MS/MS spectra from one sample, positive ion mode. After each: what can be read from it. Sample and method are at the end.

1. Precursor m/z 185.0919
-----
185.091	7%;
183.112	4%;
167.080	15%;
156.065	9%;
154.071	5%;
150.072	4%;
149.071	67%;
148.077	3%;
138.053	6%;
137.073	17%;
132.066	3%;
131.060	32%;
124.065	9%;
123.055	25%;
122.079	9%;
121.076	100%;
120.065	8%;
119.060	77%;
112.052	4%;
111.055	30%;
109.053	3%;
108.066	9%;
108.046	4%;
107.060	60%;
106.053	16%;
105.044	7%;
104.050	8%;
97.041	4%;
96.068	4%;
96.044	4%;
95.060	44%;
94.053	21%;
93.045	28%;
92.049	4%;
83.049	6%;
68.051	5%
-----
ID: C8H13N2O3+; most likely C8H12N2O3 as [M+H]+. No structure assigned. Retention 21 s.
Peak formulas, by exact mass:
m/z 83.049 C5H7O+
m/z 92.049 C6H6N+ loss of C2H7NO3
m/z 93.045 C5H5N2+ loss of C3H8O3
m/z 94.053 C5H6N2+•
m/z 95.060 C5H7N2+ loss of C3H6O3
m/z 104.050 C7H6N+ loss of CH7NO3
m/z 105.044 C6H5N2+ loss of C2H8O3
m/z 106.053 C6H6N2+•
m/z 107.060 C6H7N2+ loss of C2H6O3
m/z 111.055 C5H7N2O+ loss of C3H6O2
m/z 119.060 C7H7N2+ loss of CH6O3
m/z 121.076 C7H9N2+ loss of CH2O2 + H2O
m/z 123.055 C6H7N2O+ loss of C2H6O2
m/z 131.060 C8H7N2+ loss of 3 H2O
m/z 149.071 C8H9N2O+ loss of 2 H2O
m/z 156.065 C7H10NO3+ loss of CH3N
m/z 185.091 precursor
Candidates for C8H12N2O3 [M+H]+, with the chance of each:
0.49 4-pyrazin-2-ylbutane-1,2,3-triol, OCC(O)C(O)Cc1cnccn1
0.04 3-[3-(hydroxymethyl)pyrazin-2-yl]propane-1,2-diol, OCc1nccnc1CC(O)CO
0.47 other

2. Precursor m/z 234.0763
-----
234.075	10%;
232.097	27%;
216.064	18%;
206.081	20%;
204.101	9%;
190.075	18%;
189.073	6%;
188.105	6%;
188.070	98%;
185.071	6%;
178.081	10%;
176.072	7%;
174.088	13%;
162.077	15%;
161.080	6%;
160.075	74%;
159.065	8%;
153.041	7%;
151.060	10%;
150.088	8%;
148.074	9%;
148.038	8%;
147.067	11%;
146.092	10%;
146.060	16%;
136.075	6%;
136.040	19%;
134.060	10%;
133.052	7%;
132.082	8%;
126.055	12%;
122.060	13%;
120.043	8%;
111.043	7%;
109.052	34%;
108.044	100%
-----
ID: Composition C12H12NO4+; not identified further. Retention 22 s.
Peak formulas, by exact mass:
m/z 108.044 C6H6NO+
m/z 109.052 C6H7NO+•
m/z 111.043 C6H7O2+
m/z 122.060 C7H8NO+
m/z 126.055 C6H8NO2+
m/z 134.060 C8H8NO+
m/z 136.040 C7H6NO2+ loss of C5H6O2
m/z 136.075 C8H10NO+ loss of C4H2O3
m/z 146.060 C9H8NO+ loss of C3H4O3
m/z 147.067 C9H9NO+•
m/z 148.038 C8H6NO2+ loss of C4H6O2
m/z 148.074 C9H10NO+ loss of C3H2O3
m/z 160.075 C10H10NO+ loss of C2H2O3
m/z 188.070 C11H10NO2+ loss of CH2O2
m/z 206.081 C11H12NO3+ loss of CO
m/z 216.064 C12H10NO3+ loss of H2O
m/z 234.075 precursor

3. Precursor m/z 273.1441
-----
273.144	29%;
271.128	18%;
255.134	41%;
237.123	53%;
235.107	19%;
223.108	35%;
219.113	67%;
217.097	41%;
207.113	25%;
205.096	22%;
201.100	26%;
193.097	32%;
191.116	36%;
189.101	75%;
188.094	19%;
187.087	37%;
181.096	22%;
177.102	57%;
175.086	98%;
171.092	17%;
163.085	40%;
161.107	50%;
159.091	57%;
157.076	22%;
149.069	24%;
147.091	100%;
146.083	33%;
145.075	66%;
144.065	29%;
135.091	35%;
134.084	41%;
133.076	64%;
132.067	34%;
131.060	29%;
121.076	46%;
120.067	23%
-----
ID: C12H21N2O5+; most likely C12H20N2O5 as [M+H]+. No structure assigned. Class: Diazines. Retention 24 s.
Peak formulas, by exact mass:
m/z 120.067 C7H8N2+•
m/z 121.076 C7H9N2+
m/z 131.060 C8H7N2+
m/z 132.067 C8H8N2+•
m/z 133.076 C8H9N2+
m/z 134.084 C8H10N2+•
m/z 135.091 C8H11N2+
m/z 144.065 C6H10NO3+
m/z 145.075 C9H9N2+
m/z 146.083 C9H10N2+•
m/z 147.091 C9H11N2+
m/z 157.076 C10H9N2+
m/z 159.091 C10H11N2+
m/z 161.107 C10H13N2+
m/z 175.086 C10H11N2O+ loss of C2H10O4
m/z 177.102 C10H13N2O+ loss of C2H8O4
m/z 187.087 C11H11N2O+ loss of CH10O4
m/z 188.094 C11H12N2O+•
m/z 189.101 C11H13N2O+ loss of CH8O4
m/z 193.097 C10H13N2O2+ loss of C2H8O3
m/z 205.096 C11H13N2O2+ loss of CH8O3
m/z 207.113 C11H15N2O2+ loss of CH6O3
m/z 219.113 C12H15N2O2+ loss of 3 H2O
m/z 223.108 C11H15N2O3+ loss of CH6O2
m/z 237.123 C12H17N2O3+ loss of 2 H2O
m/z 255.134 C12H19N2O4+ loss of H2O
m/z 273.144 precursor
Candidates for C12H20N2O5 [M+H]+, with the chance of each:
0.18 4-[5-(3,4-dihydroxybutyl)pyrazin-2-yl]butane-1,2,3-triol, OCC(O)CCc1cnc(CC(O)C(O)CO)cn1
0.82 other

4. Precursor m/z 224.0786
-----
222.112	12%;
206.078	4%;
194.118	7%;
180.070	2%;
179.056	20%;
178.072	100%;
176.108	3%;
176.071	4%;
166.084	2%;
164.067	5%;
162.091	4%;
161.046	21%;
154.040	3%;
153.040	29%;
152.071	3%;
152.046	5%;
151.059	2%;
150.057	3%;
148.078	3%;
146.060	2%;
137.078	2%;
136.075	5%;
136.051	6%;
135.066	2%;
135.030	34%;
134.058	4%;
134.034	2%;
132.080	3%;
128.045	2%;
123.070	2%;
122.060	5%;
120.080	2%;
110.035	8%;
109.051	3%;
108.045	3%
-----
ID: C8H10N5O3+; most likely C8H9N5O3 as [M+H]+. No structure assigned. Retention 25 s.
Peak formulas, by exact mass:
m/z 110.035 C4H4N3O+
m/z 135.030 C5H3N4O+ loss of C3H7NO2
m/z 136.051 C6H6N3O+ loss of C2H4N2O2
m/z 152.046 C6H6N3O2+ loss of C2H4N2O
m/z 153.040 C5H5N4O2+ loss of C3H5NO
m/z 161.046 C7H5N4O+ loss of CH5NO2
m/z 178.072 C7H8N5O+ loss of CH2O2
m/z 179.056 C7H7N4O2+ loss of CH3NO

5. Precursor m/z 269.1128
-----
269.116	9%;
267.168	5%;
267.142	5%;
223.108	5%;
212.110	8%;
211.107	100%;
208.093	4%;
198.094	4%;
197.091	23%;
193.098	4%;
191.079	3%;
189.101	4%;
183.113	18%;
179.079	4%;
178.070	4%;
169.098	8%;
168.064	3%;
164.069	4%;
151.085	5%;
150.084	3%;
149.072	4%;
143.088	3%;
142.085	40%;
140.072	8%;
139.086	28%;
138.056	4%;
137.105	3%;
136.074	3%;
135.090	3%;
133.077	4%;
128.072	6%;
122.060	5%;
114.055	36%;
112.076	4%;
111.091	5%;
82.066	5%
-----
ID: Best ion formula, uncertain: C12H17N2O5+. Retention 29 s.
Peak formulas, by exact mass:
m/z 111.091 C6H11N2+
m/z 114.055 C5H8NO2+
m/z 122.060 C7H8NO+
m/z 139.086 C7H11N2O+
m/z 142.085 C7H12NO2+
m/z 178.070 C6H12NO5+ loss of C6H5N
m/z 183.113 C9H15N2O2+ loss of C3H2O3
m/z 197.091 C9H13N2O3+ loss of C3H4O2
m/z 211.107 C10H15N2O3+ loss of C2H2O2
m/z 223.108 C11H15N2O3+ loss of CH2O2
m/z 269.116 precursor

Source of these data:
Source given for the study: food metagenome
Acquired on: maXis
Preparation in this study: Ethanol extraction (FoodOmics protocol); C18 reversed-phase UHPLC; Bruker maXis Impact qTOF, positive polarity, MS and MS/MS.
Sample: extract: ethanol; material: coffee; method: C18 reversed-phase UHPLC, maXis Impact, positive mode
Study: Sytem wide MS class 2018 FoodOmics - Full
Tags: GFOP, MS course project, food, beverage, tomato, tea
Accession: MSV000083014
